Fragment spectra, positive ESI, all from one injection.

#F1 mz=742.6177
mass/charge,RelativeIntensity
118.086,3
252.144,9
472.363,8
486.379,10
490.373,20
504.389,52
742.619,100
Ion C43H84NO8+, likely [M+H]+ of C43H83NO8; structure open. Likely class: Glycerolipids. (p = 0.95). Observed at 21.9 min.
Peak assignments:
  m/z 742.619 C43H84NO8+ (precursor)
  m/z 504.389 C27H54NO7+
  m/z 490.373 C26H52NO7+
  m/z 486.379 C27H52NO6+
  m/z 472.363 C26H50NO6+
  m/z 252.144 C10H22NO6+
  m/z 118.086 C5H12NO2+

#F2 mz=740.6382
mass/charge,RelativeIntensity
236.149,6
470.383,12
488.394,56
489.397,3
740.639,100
DGTS or DGTA betaine lipid; DGTS 34:0; C44H85NO7; [M+H]+. Sum composition; the individual chains are not resolved. Observed at 22.4 min.
Peak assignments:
  m/z 740.639 C44H86NO7+ (precursor)
  m/z 488.394 C27H54NO6+
  m/z 470.383 C27H52NO5+
  m/z 236.149 C10H22NO5+

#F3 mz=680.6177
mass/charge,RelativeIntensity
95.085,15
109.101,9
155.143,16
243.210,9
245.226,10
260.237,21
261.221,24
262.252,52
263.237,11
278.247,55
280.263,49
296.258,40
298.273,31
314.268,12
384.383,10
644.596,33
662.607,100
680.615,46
Ion C42H82NO5+, likely [M+H]+ of C42H81NO5; structure open. (p = 0.90). Observed at 22.4 min.
Peak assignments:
  m/z 680.615 C42H82NO5+ (precursor)
  m/z 662.607 C42H80NO4+ loss of H2O
  m/z 644.596 C42H78NO3+ loss of 2 H2O
  m/z 384.383 C24H50NO2+
  m/z 314.268 C18H36NO3+
  m/z 298.273 C18H36NO2+
  m/z 296.258 C18H34NO2+
  m/z 280.263 C18H34NO+
  m/z 278.247 C18H32NO+
  m/z 263.237 C18H31O+
  m/z 262.252 C18H32N+
  m/z 261.221 C18H29O+
  m/z 260.237 C18H30N+
  m/z 245.226 C18H29+
  m/z 243.210 C18H27+
  m/z 155.143 C10H19O+
  m/z 109.101 C8H13+
  m/z 95.085 C7H11+

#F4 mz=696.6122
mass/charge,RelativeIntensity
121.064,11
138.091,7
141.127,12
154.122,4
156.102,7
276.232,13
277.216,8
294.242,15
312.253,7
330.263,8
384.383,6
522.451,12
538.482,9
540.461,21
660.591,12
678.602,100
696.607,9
Ion C42H82NO6+, likely [M+H]+ of C42H81NO6; structure open. (p = 0.93). Observed at 22.5 min.
Peak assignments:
  m/z 696.607 C42H82NO6+ (precursor)
  m/z 678.602 C42H80NO5+ loss of H2O
  m/z 660.591 C42H78NO4+ loss of 2 H2O
  m/z 540.461 C32H62NO5+
  m/z 538.482 C33H64NO4+
  m/z 522.451 C32H60NO4+
  m/z 384.383 C24H50NO2+
  m/z 330.263 C18H36NO4+
  m/z 312.253 C18H34NO3+
  m/z 294.242 C18H32NO2+
  m/z 277.216 C18H29O2+
  m/z 276.232 C18H30NO+
  m/z 156.102 C8H14NO2+
  m/z 154.122 C9H16NO+
  m/z 141.127 C9H17O+
  m/z 138.091 C8H12NO+
  m/z 121.064 C8H9O+

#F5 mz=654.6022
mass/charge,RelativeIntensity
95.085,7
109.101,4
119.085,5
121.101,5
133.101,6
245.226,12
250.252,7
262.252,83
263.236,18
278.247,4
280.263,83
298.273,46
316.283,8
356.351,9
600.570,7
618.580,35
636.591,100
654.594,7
Ion C40H80NO5+, likely [M+H]+ of C40H79NO5; structure open. Likely class: Sphingolipids. (p = 0.97). Observed at 22.5 min.
Peak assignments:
  m/z 654.594 C40H80NO5+ (precursor)
  m/z 636.591 C40H78NO4+ loss of H2O
  m/z 618.580 C40H76NO3+ loss of 2 H2O
  m/z 600.570 C40H74NO2+ loss of 3 H2O
  m/z 356.351 C22H46NO2+
  m/z 316.283 C18H38NO3+
  m/z 298.273 C18H36NO2+
  m/z 280.263 C18H34NO+
  m/z 278.247 C18H32NO+
  m/z 263.236 C18H31O+
  m/z 262.252 C18H32N+
  m/z 250.252 C17H32N+
  m/z 245.226 C18H29+
  m/z 133.101 C10H13+
  m/z 121.101 C9H13+
  m/z 119.085 C9H11+
  m/z 109.101 C8H13+
  m/z 95.085 C7H11+

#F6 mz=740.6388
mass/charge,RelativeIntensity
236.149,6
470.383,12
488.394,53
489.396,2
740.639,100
DGTS or DGTA betaine lipid; DGTS 34:0; C44H85NO7; [M+H]+. Only the total of carbons and double bonds is known. Observed at 22.5 min.
Peak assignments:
  m/z 740.639 C44H86NO7+ (precursor)
  m/z 488.394 C27H54NO6+
  m/z 470.383 C27H52NO5+
  m/z 236.149 C10H22NO5+

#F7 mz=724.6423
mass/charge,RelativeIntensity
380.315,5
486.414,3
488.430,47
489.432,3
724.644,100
Level 4: C44H86NO6+. Observed at 22.7 min.
Peak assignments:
  m/z 724.644 C44H86NO6+ (precursor)
  m/z 488.430 C28H58NO5+
  m/z 486.414 C28H56NO5+
  m/z 380.315 C23H42NO3+

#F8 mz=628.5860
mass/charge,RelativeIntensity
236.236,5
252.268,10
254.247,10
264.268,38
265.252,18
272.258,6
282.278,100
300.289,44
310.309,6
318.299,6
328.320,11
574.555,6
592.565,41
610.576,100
Ion C38H78NO5+, likely [M+H]+ of C38H77NO5; structure open. (p = 0.99). Observed at 22.9 min.
Peak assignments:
  m/z 610.576 C38H76NO4+ loss of H2O
  m/z 592.565 C38H74NO3+ loss of 2 H2O
  m/z 574.555 C38H72NO2+ loss of 3 H2O
  m/z 328.320 C20H42NO2+
  m/z 318.299 C18H40NO3+
  m/z 310.309 C20H40NO+
  m/z 300.289 C18H38NO2+
  m/z 282.278 C18H36NO+
  m/z 272.258 C16H34NO2+
  m/z 265.252 C18H33O+
  m/z 264.268 C18H34N+
  m/z 254.247 C16H32NO+
  m/z 252.268 C17H34N+
  m/z 236.236 C16H30N+

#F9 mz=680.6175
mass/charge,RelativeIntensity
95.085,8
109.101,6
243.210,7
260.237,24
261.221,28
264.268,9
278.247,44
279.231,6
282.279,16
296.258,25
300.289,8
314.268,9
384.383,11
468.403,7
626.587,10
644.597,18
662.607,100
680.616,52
Composition C42H82NO5+; not identified further. (p = 0.99). Observed at 23.0 min.
Peak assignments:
  m/z 680.616 C42H82NO5+ (precursor)
  m/z 662.607 C42H80NO4+ loss of H2O
  m/z 644.597 C42H78NO3+ loss of 2 H2O
  m/z 626.587 C42H76NO2+ loss of 3 H2O
  m/z 468.403 C28H54NO4+
  m/z 384.383 C24H50NO2+
  m/z 314.268 C18H36NO3+
  m/z 300.289 C18H38NO2+
  m/z 296.258 C18H34NO2+
  m/z 282.279 C18H36NO+
  m/z 279.231 C18H31O2+
  m/z 278.247 C18H32NO+
  m/z 264.268 C18H34N+
  m/z 261.221 C18H29O+
  m/z 260.237 C18H30N+
  m/z 243.210 C18H27+
  m/z 109.101 C8H13+
  m/z 95.085 C7H11+

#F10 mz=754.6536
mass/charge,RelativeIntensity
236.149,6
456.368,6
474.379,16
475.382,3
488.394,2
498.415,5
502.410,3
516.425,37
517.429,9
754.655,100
Level 3: DGTS 35:0 | C45H87NO7 | [M+H]+. Only the total of carbons and double bonds is known. Observed at 23.1 min.
Peak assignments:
  m/z 754.655 C45H88NO7+ (precursor)
  m/z 516.425 C29H58NO6+
  m/z 502.410 C28H56NO6+
  m/z 498.415 C29H56NO5+
  m/z 488.394 C27H54NO6+
  m/z 474.379 C26H52NO6+
  m/z 456.368 C26H50NO5+
  m/z 236.149 C10H22NO5+

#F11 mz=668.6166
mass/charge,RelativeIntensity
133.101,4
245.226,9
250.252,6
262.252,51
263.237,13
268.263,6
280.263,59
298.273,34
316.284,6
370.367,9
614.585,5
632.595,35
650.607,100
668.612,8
Ion C41H82NO5+, likely [M+H]+ of C41H81NO5; structure open. (p = 1.00). Observed at 23.2 min.
Peak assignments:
  m/z 668.612 C41H82NO5+ (precursor)
  m/z 650.607 C41H80NO4+ loss of H2O
  m/z 632.595 C41H78NO3+ loss of 2 H2O
  m/z 614.585 C41H76NO2+ loss of 3 H2O
  m/z 370.367 C23H48NO2+
  m/z 316.284 C18H38NO3+
  m/z 298.273 C18H36NO2+
  m/z 280.263 C18H34NO+
  m/z 268.263 C17H34NO+
  m/z 263.237 C18H31O+
  m/z 262.252 C18H32N+
  m/z 250.252 C17H32N+
  m/z 245.226 C18H29+
  m/z 133.101 C10H13+

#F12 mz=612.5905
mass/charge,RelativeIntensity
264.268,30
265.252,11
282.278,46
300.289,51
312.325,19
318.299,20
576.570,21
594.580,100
Ion C38H78NO4+, likely [M+H]+ of C38H77NO4; structure open. Likely class: Sphingolipids. (p = 1.00). Observed at 23.2 min.
Peak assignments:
  m/z 594.580 C38H76NO3+ loss of H2O
  m/z 576.570 C38H74NO2+ loss of 2 H2O
  m/z 318.299 C18H40NO3+
  m/z 312.325 C20H42NO+
  m/z 300.289 C18H38NO2+
  m/z 282.278 C18H36NO+
  m/z 265.252 C18H33O+
  m/z 264.268 C18H34N+

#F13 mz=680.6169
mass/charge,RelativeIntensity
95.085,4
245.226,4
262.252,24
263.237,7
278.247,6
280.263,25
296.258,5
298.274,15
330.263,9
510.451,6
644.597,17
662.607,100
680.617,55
Composition C42H82NO5+; not identified further. Likely class: Sphingolipids. (p = 0.99). Observed at 23.3 min.
Peak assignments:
  m/z 680.617 C42H82NO5+ (precursor)
  m/z 662.607 C42H80NO4+ loss of H2O
  m/z 644.597 C42H78NO3+ loss of 2 H2O
  m/z 510.451 C31H60NO4+
  m/z 330.263 C18H36NO4+
  m/z 298.274 C18H36NO2+
  m/z 296.258 C18H34NO2+
  m/z 280.263 C18H34NO+
  m/z 278.247 C18H32NO+
  m/z 263.237 C18H31O+
  m/z 262.252 C18H32N+
  m/z 245.226 C18H29+
  m/z 95.085 C7H11+

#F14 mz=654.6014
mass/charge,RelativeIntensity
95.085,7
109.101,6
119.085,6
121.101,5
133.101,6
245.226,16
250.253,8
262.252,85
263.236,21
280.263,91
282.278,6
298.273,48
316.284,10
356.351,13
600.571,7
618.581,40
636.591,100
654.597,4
Ion C40H80NO5+, likely [M+H]+ of C40H79NO5; structure open. Likely class: Sphingolipids. (p = 0.97). Observed at 23.3 min.
Peak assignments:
  m/z 654.597 C40H80NO5+ (precursor)
  m/z 636.591 C40H78NO4+ loss of H2O
  m/z 618.581 C40H76NO3+ loss of 2 H2O
  m/z 600.571 C40H74NO2+ loss of 3 H2O
  m/z 356.351 C22H46NO2+
  m/z 316.284 C18H38NO3+
  m/z 298.273 C18H36NO2+
  m/z 282.278 C18H36NO+
  m/z 280.263 C18H34NO+
  m/z 263.236 C18H31O+
  m/z 262.252 C18H32N+
  m/z 250.253 C17H32N+
  m/z 245.226 C18H29+
  m/z 133.101 C10H13+
  m/z 121.101 C9H13+
  m/z 119.085 C9H11+
  m/z 109.101 C8H13+
  m/z 95.085 C7H11+

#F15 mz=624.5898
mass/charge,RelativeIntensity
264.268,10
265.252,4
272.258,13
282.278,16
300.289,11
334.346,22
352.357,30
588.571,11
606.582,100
Composition C39H78NO4+; not identified further. (p = 1.00). Observed at 23.3 min.
Peak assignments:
  m/z 606.582 C39H76NO3+ loss of H2O
  m/z 588.571 C39H74NO2+ loss of 2 H2O
  m/z 352.357 C23H46NO+
  m/z 334.346 C23H44N+
  m/z 300.289 C18H38NO2+
  m/z 282.278 C18H36NO+
  m/z 272.258 C16H34NO2+
  m/z 265.252 C18H33O+
  m/z 264.268 C18H34N+

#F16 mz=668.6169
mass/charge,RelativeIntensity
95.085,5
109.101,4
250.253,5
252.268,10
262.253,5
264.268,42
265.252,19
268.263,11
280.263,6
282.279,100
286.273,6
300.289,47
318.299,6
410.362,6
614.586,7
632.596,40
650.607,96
Lipid Cer 41:1;O4 (C41H81NO5, [M+H]+); chains and positions are not fixed. (p = 0.98). Observed at 23.3 min.
Peak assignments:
  m/z 650.607 C41H80NO4+ loss of H2O
  m/z 632.596 C41H78NO3+ loss of 2 H2O
  m/z 614.586 C41H76NO2+ loss of 3 H2O
  m/z 410.362 C25H48NO3+
  m/z 318.299 C18H40NO3+
  m/z 300.289 C18H38NO2+
  m/z 286.273 C17H36NO2+
  m/z 282.279 C18H36NO+
  m/z 280.263 C18H34NO+
  m/z 268.263 C17H34NO+
  m/z 265.252 C18H33O+
  m/z 264.268 C18H34N+
  m/z 262.253 C18H32N+
  m/z 252.268 C17H34N+
  m/z 250.253 C17H32N+
  m/z 109.101 C8H13+
  m/z 95.085 C7H11+

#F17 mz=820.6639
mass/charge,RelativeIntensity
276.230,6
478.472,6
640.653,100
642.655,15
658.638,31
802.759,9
Unknown. Observed at 23.3 min.

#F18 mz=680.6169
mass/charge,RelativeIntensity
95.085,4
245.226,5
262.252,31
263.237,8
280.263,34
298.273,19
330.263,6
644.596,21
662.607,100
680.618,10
Ion C42H82NO5+, likely [M+H]+ of C42H81NO5; structure open. (p = 0.91). Observed at 23.4 min.
Peak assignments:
  m/z 680.618 C42H82NO5+ (precursor)
  m/z 662.607 C42H80NO4+ loss of H2O
  m/z 644.596 C42H78NO3+ loss of 2 H2O
  m/z 330.263 C18H36NO4+
  m/z 298.273 C18H36NO2+
  m/z 280.263 C18H34NO+
  m/z 263.237 C18H31O+
  m/z 262.252 C18H32N+
  m/z 245.226 C18H29+
  m/z 95.085 C7H11+

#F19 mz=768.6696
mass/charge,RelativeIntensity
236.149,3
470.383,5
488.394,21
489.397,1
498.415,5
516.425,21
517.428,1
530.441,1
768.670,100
Lipid: DGTS 36:0 (C46H89NO7, [M+H]+). Observed at 23.5 min.
Peak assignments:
  m/z 768.670 C46H90NO7+ (precursor)
  m/z 530.441 C30H60NO6+
  m/z 516.425 C29H58NO6+
  m/z 498.415 C29H56NO5+
  m/z 488.394 C27H54NO6+
  m/z 470.383 C27H52NO5+
  m/z 236.149 C10H22NO5+

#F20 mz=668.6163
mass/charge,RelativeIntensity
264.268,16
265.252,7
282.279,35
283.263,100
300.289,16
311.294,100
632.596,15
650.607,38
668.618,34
Composition C41H82NO5+; not identified further. (p = 1.00). Observed at 23.5 min.
Peak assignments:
  m/z 668.618 C41H82NO5+ (precursor)
  m/z 650.607 C41H80NO4+ loss of H2O
  m/z 632.596 C41H78NO3+ loss of 2 H2O
  m/z 311.294 C20H39O2+
  m/z 300.289 C18H38NO2+
  m/z 283.263 C18H35O2+
  m/z 282.279 C18H36NO+
  m/z 265.252 C18H33O+
  m/z 264.268 C18H34N+

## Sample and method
Source given for the study: soil microbial community
MS platform: LTQ Orbitrap Velos Pro
Preparation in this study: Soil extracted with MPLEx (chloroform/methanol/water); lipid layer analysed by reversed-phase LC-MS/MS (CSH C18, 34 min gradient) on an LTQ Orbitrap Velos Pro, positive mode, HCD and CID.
Material: arid grassland soil
Treatment: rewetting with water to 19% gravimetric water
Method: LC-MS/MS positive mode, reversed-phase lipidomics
Time: 30 min after wet-up
Title: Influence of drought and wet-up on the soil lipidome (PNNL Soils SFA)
Tags: soil lipidomics, drought, wet-up
MassIVE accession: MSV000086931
